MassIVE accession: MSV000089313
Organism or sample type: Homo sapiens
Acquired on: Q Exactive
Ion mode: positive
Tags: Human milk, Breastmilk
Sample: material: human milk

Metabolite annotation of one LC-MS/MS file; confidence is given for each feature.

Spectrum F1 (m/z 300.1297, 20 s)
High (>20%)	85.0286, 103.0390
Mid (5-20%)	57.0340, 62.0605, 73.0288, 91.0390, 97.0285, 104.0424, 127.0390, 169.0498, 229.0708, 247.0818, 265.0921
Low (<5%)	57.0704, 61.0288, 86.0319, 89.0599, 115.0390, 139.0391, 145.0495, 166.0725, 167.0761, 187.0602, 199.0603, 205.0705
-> Ion C10H22NO9+, likely [M+NH4]+ of C10H18O9; structure open.
Candidates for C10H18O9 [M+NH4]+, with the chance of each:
  0.08 O=CC(O)C(CO)OC1OC(CO)C(O)C(O)C1O (in silico)
  0.07 OCC1OC(OC2C(O)COC2O)C(O)C(O)C1O
  0.85 other
Peaks:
  m/z 265.0921 C10H17O8+ loss of H2O + NH3
  m/z 247.0818 C10H15O7+ loss of 2 H2O + NH3
  m/z 229.0708 C10H13O6+ loss of H9NO3
  m/z 205.0705 C8H13O6+ loss of C2H9NO3
  m/z 169.0498 C8H9O4+
  m/z 145.0495 C6H9O4+
  m/z 139.0391 C7H7O3+
  m/z 127.0390 C6H7O3+
  m/z 115.0390 C5H7O3+
  m/z 103.0390 C4H7O3+
  m/z 97.0285 C5H5O2+
  m/z 91.0390 C3H7O3+
  m/z 85.0286 C4H5O2+
  m/z 73.0288 C3H5O2+
  m/z 57.0340 C3H5O+

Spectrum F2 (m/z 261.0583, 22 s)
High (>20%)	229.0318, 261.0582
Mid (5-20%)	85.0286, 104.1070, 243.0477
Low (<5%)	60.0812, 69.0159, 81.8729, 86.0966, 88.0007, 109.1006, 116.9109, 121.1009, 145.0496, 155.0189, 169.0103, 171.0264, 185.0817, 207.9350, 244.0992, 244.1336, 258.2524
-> Ion C8H14NaO8+, likely [M+Na]+ of C8H14O8; structure open.
Candidates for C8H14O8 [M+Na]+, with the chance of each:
  0.07 mucic acid dimethyl ester, COC(=O)C(O)C(O)C(O)C(O)C(=O)OC
  0.04 COC1(C(=O)O)OC(CO)C(O)C(O)C1O
  0.89 other
Peaks:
  m/z 261.0582 C8H14NaO8+ (precursor)
  m/z 243.0477 C8H12NaO7+ loss of H2O
  m/z 229.0318 C7H10NaO7+ loss of CH4O
  m/z 171.0264 C5H8NaO5+ loss of C3H6O3
  m/z 169.0103 C5H6NaO5+ loss of C3H8O3
  m/z 155.0189 C3H7O7+
  m/z 145.0496 C6H9O4+
  m/z 85.0286 C4H5O2+

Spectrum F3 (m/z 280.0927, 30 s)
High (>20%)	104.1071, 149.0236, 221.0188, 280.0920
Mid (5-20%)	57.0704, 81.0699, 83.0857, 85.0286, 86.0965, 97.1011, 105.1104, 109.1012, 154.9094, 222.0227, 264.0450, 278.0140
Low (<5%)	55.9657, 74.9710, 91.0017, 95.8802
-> Ion formula C8H20NNaO6P+; adduct and structure open.
Peaks:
  m/z 280.0920 C8H20NNaO6P+ (precursor)
  m/z 221.0188 C5H11NaO6P+ loss of C3H9N
  m/z 109.1012 C8H13+
  m/z 104.1071 C5H14NO+
  m/z 97.1011 C7H13+
  m/z 86.0965 C5H12N+
  m/z 85.0286 C4H5O2+
  m/z 83.0857 C6H11+
  m/z 81.0699 C6H9+
  m/z 57.0704 C4H9+

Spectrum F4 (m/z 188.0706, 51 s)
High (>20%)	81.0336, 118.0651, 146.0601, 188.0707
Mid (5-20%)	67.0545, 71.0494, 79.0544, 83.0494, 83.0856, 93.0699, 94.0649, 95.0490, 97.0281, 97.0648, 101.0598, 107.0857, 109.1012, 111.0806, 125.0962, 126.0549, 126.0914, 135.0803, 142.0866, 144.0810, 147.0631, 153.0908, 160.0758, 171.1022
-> Ion formula C11H10NO2+; adduct and structure open.
Peaks:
  m/z 188.0707 C11H10NO2+ (precursor)
  m/z 160.0758 C10H10NO+ loss of CO
  m/z 146.0601 C9H8NO+ loss of C2H2O
  m/z 144.0810 C10H10N+ loss of CO2
  m/z 118.0651 C8H8N+ loss of C3H2O2
  m/z 97.0281 C5H5O2+ loss of C6H5N
  m/z 95.0490 C6H7O+ loss of C5H3NO
  m/z 83.0494 C5H7O+
  m/z 81.0336 C5H5O+
  m/z 79.0544 C6H7+
  m/z 67.0545 C5H7+

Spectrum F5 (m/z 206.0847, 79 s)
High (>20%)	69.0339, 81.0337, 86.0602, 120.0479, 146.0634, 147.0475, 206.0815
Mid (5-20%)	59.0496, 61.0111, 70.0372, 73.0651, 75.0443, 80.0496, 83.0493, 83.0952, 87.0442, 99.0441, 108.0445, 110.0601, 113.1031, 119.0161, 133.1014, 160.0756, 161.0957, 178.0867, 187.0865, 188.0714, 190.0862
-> Ion C8H16NO3S+, likely [M+H]+ of C8H15NO3S; structure open.
Peaks:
  m/z 147.0475 C6H11O2S+ loss of C2H5NO
  m/z 146.0634 C6H12NOS+ loss of C2H4O2
  m/z 120.0479 C4H10NOS+ loss of C4H6O2
  m/z 119.0161 C4H7O2S+ loss of C4H9NO
  m/z 110.0601 C6H8NO+ loss of C2H8O2S
  m/z 108.0445 C6H6NO+ loss of C2H10O2S
  m/z 99.0441 C5H7O2+
  m/z 87.0442 C4H7O2+
  m/z 86.0602 C4H8NO+
  m/z 83.0493 C5H7O+
  m/z 81.0337 C5H5O+
  m/z 80.0496 C5H6N+
  m/z 75.0443 C3H7O2+
  m/z 73.0651 C4H9O+
  m/z 69.0339 C4H5O+
  m/z 61.0111 C2H5S+
  m/z 59.0496 C3H7O+

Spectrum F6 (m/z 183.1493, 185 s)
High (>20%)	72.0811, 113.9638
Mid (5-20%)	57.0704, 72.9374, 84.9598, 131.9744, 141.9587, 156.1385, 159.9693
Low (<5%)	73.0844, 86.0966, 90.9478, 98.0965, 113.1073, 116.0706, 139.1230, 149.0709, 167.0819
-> Ion C10H19N2O+, likely [M+H]+ of C10H18N2O; structure open.
Peaks:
  m/z 156.1385 C9H18NO+ loss of HCN
  m/z 113.1073 C6H13N2+ loss of C4H6O
  m/z 72.0811 C4H10N+
  m/z 57.0704 C4H9+

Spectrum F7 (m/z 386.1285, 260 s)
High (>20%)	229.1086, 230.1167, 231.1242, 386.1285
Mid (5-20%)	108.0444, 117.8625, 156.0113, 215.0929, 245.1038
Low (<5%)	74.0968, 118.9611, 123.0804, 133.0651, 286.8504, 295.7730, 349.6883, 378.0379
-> Ion C18H20N5O3S+, likely [M+H]+ of C18H19N5O3S; structure open. Class: Benzene and substituted derivatives.
Candidates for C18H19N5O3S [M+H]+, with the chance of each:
  0.11 Nc1ccc(S(=O)(=O)Nc2nc3ccccc3nc2N2CCOCC2)cc1
  0.89 other
Peaks:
  m/z 386.1285 C18H20N5O3S+ (precursor)
  m/z 245.1038 C12H13N4O2+
  m/z 231.1242 C12H15N4O+
  m/z 230.1167 C12H14N4O+•
  m/z 229.1086 C12H13N4O+
  m/z 215.0929 C11H11N4O+
  m/z 156.0113 C6H6NO2S+
  m/z 133.0651 C9H9O+
  m/z 123.0804 C8H11O+
  m/z 108.0444 C6H6NO+
  m/z 74.0968 C4H12N+

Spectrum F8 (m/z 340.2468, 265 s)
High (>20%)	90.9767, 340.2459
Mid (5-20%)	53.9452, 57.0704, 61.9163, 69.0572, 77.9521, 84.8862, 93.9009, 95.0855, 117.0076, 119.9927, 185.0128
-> Unassigned.

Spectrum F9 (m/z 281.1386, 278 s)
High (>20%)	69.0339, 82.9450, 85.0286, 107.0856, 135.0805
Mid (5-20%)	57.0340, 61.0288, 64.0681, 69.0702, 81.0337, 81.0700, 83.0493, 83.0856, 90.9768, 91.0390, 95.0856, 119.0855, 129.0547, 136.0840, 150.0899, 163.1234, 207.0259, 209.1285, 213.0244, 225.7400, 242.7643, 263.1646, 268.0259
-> Ion formula C15H21O5+; adduct and structure open.
Candidates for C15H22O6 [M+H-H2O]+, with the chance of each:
  0.27 Cc1ccc(C2OC(CO)C(O)C(C(O)CO)O2)cc1C
  0.09 Cc1ccc(C2OCC(O)C(C(O)C(O)CO)O2)cc1C
  0.07 Cc1ccc(C2OCC(O)C(C(O)C(O)CO)O2)c(C)c1
  0.57 other
Peaks:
  m/z 135.0805 C9H11O+
  m/z 129.0547 C6H9O3+
  m/z 119.0855 C9H11+
  m/z 107.0856 C8H11+
  m/z 95.0856 C7H11+
  m/z 91.0390 C3H7O3+
  m/z 85.0286 C4H5O2+
  m/z 83.0856 C6H11+
  m/z 83.0493 C5H7O+
  m/z 81.0700 C6H9+
  m/z 81.0337 C5H5O+
  m/z 69.0702 C5H9+
  m/z 69.0339 C4H5O+
  m/z 61.0288 C2H5O2+
  m/z 57.0340 C3H5O+

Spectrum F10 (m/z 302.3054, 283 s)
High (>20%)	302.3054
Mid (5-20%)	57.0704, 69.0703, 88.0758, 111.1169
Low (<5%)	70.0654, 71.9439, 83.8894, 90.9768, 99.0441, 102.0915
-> Ion formula C18H40NO2+; adduct and structure open.
Peaks:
  m/z 302.3054 C18H40NO2+ (precursor)
  m/z 111.1169 C8H15+
  m/z 69.0703 C5H9+
  m/z 57.0704 C4H9+

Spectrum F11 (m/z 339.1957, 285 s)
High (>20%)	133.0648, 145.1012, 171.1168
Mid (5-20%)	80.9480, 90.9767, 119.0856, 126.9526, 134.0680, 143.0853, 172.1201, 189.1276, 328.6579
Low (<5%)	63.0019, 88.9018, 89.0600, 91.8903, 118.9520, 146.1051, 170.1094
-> Ion formula C22H27O3+; adduct and structure open.
Peaks:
  m/z 189.1276 C13H17O+
  m/z 171.1168 C13H15+
  m/z 145.1012 C11H13+
  m/z 143.0853 C11H11+
  m/z 133.0648 C9H9O+
  m/z 119.0856 C9H11+

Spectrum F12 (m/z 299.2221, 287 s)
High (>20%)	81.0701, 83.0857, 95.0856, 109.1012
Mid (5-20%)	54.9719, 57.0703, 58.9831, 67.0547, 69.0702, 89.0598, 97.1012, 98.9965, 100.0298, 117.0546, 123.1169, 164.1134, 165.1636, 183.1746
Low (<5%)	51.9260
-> Ion formula C17H31O4+; adduct and structure open.
Peaks:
  m/z 183.1746 C12H23O+
  m/z 165.1636 C12H21+
  m/z 123.1169 C9H15+
  m/z 117.0546 C5H9O3+
  m/z 109.1012 C8H13+
  m/z 97.1012 C7H13+
  m/z 95.0856 C7H11+
  m/z 83.0857 C6H11+
  m/z 81.0701 C6H9+
  m/z 69.0702 C5H9+
  m/z 67.0547 C5H7+
  m/z 57.0703 C4H9+

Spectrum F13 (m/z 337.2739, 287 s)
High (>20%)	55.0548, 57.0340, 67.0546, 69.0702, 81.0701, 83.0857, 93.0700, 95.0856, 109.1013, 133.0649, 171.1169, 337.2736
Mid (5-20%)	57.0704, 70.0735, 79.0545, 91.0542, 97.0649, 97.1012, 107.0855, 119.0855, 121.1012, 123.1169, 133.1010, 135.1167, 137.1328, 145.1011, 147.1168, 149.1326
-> Ion formula C21H37O3+; adduct and structure open. May be an in-source fragment.
Peaks:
  m/z 337.2736 C21H37O3+ (precursor)
  m/z 171.1169 C13H15+
  m/z 149.1326 C11H17+
  m/z 147.1168 C11H15+
  m/z 145.1011 C11H13+
  m/z 137.1328 C10H17+
  m/z 135.1167 C10H15+
  m/z 133.1010 C10H13+
  m/z 133.0649 C9H9O+
  m/z 123.1169 C9H15+
  m/z 121.1012 C9H13+
  m/z 119.0855 C9H11+
  m/z 109.1013 C8H13+
  m/z 107.0855 C8H11+
  m/z 97.1012 C7H13+
  m/z 97.0649 C6H9O+
  m/z 95.0856 C7H11+
  m/z 93.0700 C7H9+
  m/z 91.0542 C7H7+
  m/z 83.0857 C6H11+
  m/z 81.0701 C6H9+
  m/z 79.0545 C6H7+
  m/z 69.0702 C5H9+
  m/z 67.0546 C5H7+
  m/z 57.0704 C4H9+
  m/z 57.0340 C3H5O+
  m/z 55.0548 C4H7+

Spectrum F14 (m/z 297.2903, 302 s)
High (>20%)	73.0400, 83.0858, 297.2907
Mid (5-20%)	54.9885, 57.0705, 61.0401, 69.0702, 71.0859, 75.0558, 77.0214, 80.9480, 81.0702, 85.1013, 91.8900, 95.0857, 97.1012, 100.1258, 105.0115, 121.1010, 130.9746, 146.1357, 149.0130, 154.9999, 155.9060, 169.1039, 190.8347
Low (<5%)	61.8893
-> Ion C18H37N2O+, likely [M+H]+ of C18H36N2O; structure open.
Candidates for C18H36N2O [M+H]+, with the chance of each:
  0.27 [(Z)-heptadec-8-enyl]urea, CCCCCCCCC=CCCCCCCCNC(N)=O
  0.73 other
Peaks:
  m/z 297.2907 C18H37N2O+ (precursor)
  m/z 121.1010 C9H13+
  m/z 97.1012 C7H13+
  m/z 95.0857 C7H11+
  m/z 85.1013 C6H13+
  m/z 83.0858 C6H11+
  m/z 81.0702 C6H9+
  m/z 75.0558 C2H7N2O+
  m/z 73.0400 C2H5N2O+
  m/z 71.0859 C5H11+
  m/z 69.0702 C5H9+
  m/z 57.0705 C4H9+

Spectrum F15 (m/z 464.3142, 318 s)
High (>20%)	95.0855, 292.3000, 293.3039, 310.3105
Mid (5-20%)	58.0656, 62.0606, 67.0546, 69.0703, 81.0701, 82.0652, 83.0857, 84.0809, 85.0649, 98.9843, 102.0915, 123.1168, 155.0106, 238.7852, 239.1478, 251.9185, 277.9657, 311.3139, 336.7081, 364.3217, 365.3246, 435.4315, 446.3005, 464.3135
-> C23H46NO6P, [M+H]+: LPE O-18:2 or an isomer (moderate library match). The chain is known only by its carbons and double bonds.
Peaks:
  m/z 464.3135 C23H47NO6P+ (precursor)
  m/z 310.3105 C20H40NO+
  m/z 292.3000 C20H38N+
  m/z 155.0106 C3H8O5P+
  m/z 123.1168 C9H15+
  m/z 98.9843 H4O4P+
  m/z 95.0855 C7H11+
  m/z 84.0809 C5H10N+
  m/z 83.0857 C6H11+
  m/z 82.0652 C5H8N+
  m/z 81.0701 C6H9+

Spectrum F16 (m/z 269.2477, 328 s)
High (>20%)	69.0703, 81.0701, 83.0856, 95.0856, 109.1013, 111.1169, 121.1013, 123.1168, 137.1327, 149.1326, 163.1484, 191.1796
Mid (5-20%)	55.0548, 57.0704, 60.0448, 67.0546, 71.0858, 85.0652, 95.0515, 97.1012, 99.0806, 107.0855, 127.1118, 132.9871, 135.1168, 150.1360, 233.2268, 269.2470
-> Ion C17H33O2+, likely [M+H]+ of C17H32O2; structure open.
Candidates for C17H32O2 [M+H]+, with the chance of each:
  0.16 CC(O)CC1C(C)(O)CCC2C(C)(C)CCCC21C
  0.84 other
Peaks:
  m/z 269.2470 C17H33O2+ (precursor)
  m/z 233.2268 C17H29+ loss of 2 H2O
  m/z 191.1796 C14H23+ loss of C3H10O2
  m/z 137.1327 C10H17+
  m/z 135.1168 C10H15+
  m/z 127.1118 C8H15O+
  m/z 123.1168 C9H15+
  m/z 121.1013 C9H13+
  m/z 111.1169 C8H15+
  m/z 109.1013 C8H13+
  m/z 107.0855 C8H11+
  m/z 99.0806 C6H11O+
  m/z 97.1012 C7H13+
  m/z 95.0856 C7H11+
  m/z 85.0652 C5H9O+
  m/z 83.0856 C6H11+
  m/z 81.0701 C6H9+
  m/z 71.0858 C5H11+
  m/z 69.0703 C5H9+
  m/z 67.0546 C5H7+
  m/z 57.0704 C4H9+
  m/z 55.0548 C4H7+

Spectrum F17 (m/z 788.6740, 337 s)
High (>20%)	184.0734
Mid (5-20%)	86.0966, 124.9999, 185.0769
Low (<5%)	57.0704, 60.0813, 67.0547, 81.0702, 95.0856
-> No confident match or formula.

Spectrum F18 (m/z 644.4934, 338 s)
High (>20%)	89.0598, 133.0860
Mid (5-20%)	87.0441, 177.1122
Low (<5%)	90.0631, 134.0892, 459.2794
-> Ion C32H70NO11+, likely [M+NH4]+ of C32H66O11; structure open. Class: Organooxygen compounds.
Candidates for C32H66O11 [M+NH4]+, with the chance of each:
  0.37 CCCCCCCCCCCCOCCOCCOCCOCCOCCOCCOCCOCCOCCOCCO
  0.06 CC(C)CC(C)CC(CC(C)C)OCCOCCOCCOCCOCCOCCOCCOCCOCCOCCO
  0.04 CCCCCCCCCCC(C)OCCOCCOCCOCCOCCOCCOCCOCCOCCOCCO (in silico)
  0.53 other
Peaks:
  m/z 459.2794 C20H43O11+
  m/z 177.1122 C8H17O4+
  m/z 133.0860 C6H13O3+
  m/z 89.0598 C4H9O2+
  m/z 87.0441 C4H7O2+

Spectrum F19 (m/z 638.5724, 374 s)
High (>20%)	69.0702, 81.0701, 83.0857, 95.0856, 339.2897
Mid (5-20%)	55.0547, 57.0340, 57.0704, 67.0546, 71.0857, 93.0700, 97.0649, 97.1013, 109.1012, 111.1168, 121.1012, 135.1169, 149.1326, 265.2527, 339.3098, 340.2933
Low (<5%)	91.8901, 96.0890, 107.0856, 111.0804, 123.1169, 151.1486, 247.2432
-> Ion formula probably C39H76NO5+.
Peaks:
  m/z 339.2897 C21H39O3+
  m/z 265.2527 C18H33O+
  m/z 149.1326 C11H17+
  m/z 135.1169 C10H15+
  m/z 121.1012 C9H13+
  m/z 111.1168 C8H15+
  m/z 109.1012 C8H13+
  m/z 107.0856 C8H11+
  m/z 97.1013 C7H13+
  m/z 97.0649 C6H9O+
  m/z 95.0856 C7H11+
  m/z 93.0700 C7H9+
  m/z 83.0857 C6H11+
  m/z 81.0701 C6H9+
  m/z 71.0857 C5H11+
  m/z 69.0702 C5H9+
  m/z 67.0546 C5H7+
  m/z 57.0704 C4H9+
  m/z 57.0340 C3H5O+
  m/z 55.0547 C4H7+

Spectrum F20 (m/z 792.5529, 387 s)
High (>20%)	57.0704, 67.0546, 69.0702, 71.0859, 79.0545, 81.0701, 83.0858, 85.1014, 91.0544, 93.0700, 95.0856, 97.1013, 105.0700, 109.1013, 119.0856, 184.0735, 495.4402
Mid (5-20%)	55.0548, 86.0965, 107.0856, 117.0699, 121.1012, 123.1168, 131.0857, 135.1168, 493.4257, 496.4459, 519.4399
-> Ion formula C45H79NO8P+; adduct and structure open.
Peaks:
  m/z 519.4399 C33H59O4+
  m/z 495.4402 C31H59O4+
  m/z 493.4257 C31H57O4+
  m/z 184.0735 C5H15NO4P+
  m/z 135.1168 C10H15+
  m/z 131.0857 C10H11+
  m/z 123.1168 C9H15+
  m/z 121.1012 C9H13+
  m/z 119.0856 C9H11+
  m/z 117.0699 C9H9+
  m/z 109.1013 C8H13+
  m/z 107.0856 C8H11+
  m/z 105.0700 C8H9+
  m/z 97.1013 C7H13+
  m/z 95.0856 C7H11+
  m/z 93.0700 C7H9+
  m/z 91.0544 C7H7+
  m/z 86.0965 C5H12N+
  m/z 85.1014 C6H13+
  m/z 83.0858 C6H11+
  m/z 81.0701 C6H9+
  m/z 79.0545 C6H7+
  m/z 71.0859 C5H11+
  m/z 69.0702 C5H9+
  m/z 67.0546 C5H7+
  m/z 57.0704 C4H9+
  m/z 55.0548 C4H7+
